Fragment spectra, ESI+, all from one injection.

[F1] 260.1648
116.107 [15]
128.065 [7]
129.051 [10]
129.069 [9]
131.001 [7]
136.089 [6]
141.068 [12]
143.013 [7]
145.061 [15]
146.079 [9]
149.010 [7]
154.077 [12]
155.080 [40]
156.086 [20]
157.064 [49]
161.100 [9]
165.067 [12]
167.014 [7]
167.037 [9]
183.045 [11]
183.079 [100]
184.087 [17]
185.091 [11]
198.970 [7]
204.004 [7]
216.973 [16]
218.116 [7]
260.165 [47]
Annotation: Likely formula C16H21NO2 ([M+H]+, ion C16H22NO2+). Estimated probability 0.98. Elutes at 3.7 min.

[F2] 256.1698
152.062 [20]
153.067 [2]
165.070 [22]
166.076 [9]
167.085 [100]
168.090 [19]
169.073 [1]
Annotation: Composition C17H22NO+; not identified further. Class: Benzene and substituted derivatives. Estimated probability 1.00. Elutes at 3.8 min.

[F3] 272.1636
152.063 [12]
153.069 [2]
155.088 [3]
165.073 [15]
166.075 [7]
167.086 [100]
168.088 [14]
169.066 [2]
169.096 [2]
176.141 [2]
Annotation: Level 2: Diphenhydramine-N-oxide | C17H21NO2 | [M+H]+ | C[N+](C)([O-])CCOC(c1ccccc1)c1ccccc1. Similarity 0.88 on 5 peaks. Elutes at 4.0 min.

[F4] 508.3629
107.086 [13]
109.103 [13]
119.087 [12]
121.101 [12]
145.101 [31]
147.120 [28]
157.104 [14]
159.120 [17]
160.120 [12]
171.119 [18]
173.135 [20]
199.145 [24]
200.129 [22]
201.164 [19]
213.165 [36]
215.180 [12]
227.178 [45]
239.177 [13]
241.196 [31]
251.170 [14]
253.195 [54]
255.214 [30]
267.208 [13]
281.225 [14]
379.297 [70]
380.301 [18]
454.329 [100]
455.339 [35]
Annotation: Fragment formulas: 454.329 C29H44NO3+, 379.297 C27H39O+, 253.195 C19H25+, 241.196 C18H25+, 227.178 C17H23+, 213.165 C16H21+. Likely formula C29H49NO6 ([M+H]+, ion C29H50NO6+). Class: Steroids and steroid derivatives. Estimated probability 0.95. Elutes at 5.3 min.
Chance of each structure for C29H49NO6 [M+H]+: CC(CCCC(C)C1CCC2C3C(O)CC4CC(O)CCC4(C)C3CC(O)C12C)C(=O)NCC(=O)O (in silico), p=0.16; not listed, p=0.84

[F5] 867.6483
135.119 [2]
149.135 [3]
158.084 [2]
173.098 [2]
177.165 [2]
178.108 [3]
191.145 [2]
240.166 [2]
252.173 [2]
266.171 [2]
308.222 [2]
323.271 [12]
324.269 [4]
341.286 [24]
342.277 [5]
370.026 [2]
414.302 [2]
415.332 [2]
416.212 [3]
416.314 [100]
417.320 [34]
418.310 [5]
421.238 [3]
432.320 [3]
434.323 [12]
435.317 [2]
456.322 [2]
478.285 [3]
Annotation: Peaks explained: 434.323 C26H44NO4+, 416.314 C26H42NO3+, 341.286 C24H37O+. Composition C52H87N2O8+; not identified further. Class: Steroids and steroid derivatives. Estimated probability 0.98. Elutes at 5.7 min.

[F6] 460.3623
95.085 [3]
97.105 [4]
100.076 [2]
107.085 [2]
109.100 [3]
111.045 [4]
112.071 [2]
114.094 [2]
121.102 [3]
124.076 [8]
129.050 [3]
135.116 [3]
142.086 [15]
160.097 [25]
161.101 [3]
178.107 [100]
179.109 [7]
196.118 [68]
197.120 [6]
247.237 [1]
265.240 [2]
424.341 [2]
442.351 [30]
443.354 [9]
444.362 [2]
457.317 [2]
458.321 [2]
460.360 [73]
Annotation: Fragments: 442.351 C25H48NO5+, 196.118 C7H18NO5+, 178.107 C7H16NO4+, 160.097 C7H14NO3+. Likely formula C25H49NO6 ([M+H]+, ion C25H50NO6+). Class: Fatty Acyls. Estimated probability 0.97. Elutes at 5.8 min.

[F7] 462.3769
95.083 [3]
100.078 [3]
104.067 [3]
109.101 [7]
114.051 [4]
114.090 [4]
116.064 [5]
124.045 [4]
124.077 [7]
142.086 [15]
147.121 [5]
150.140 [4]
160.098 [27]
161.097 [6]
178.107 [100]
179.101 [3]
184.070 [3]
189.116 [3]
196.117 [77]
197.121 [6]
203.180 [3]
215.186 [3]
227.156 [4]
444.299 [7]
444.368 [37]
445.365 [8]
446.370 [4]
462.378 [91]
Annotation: Assigned ions: 444.368 C25H50NO5+, 196.117 C7H18NO5+, 178.107 C7H16NO4+, 160.098 C7H14NO3+, 142.086 C7H12NO2+, 124.077 C7H10NO+. Likely formula C25H51NO6 ([M+H]+, ion C25H52NO6+). Class: Fatty Acyls. Estimated probability 0.96. Elutes at 6.1 min.
Chance of each structure for C25H51NO6 [M+H]+: CCCCCCCCCCCCCCCCCC(=O)N(C)CC(O)C(O)C(O)C(O)CO, p=0.08; not listed, p=0.92

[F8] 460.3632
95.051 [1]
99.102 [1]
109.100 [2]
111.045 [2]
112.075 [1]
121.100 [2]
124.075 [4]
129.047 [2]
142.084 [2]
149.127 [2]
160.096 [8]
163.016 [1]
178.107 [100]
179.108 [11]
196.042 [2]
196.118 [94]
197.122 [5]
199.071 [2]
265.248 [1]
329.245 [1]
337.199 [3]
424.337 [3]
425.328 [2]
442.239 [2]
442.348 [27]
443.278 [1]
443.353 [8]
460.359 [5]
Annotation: Assigned ions: 442.348 C25H48NO5+, 196.118 C7H18NO5+, 178.107 C7H16NO4+. Likely formula C25H49NO6 ([M+H]+, ion C25H50NO6+). Class: Fatty Acyls. Estimated probability 0.97. Elutes at 6.3 min.

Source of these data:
Source given for the study: animalia
MS platform: maXis
Preparation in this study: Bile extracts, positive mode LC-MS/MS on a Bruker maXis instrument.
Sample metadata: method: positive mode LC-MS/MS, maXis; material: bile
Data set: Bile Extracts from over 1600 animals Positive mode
Tags: Bile Acids, Animals, Bile Salts
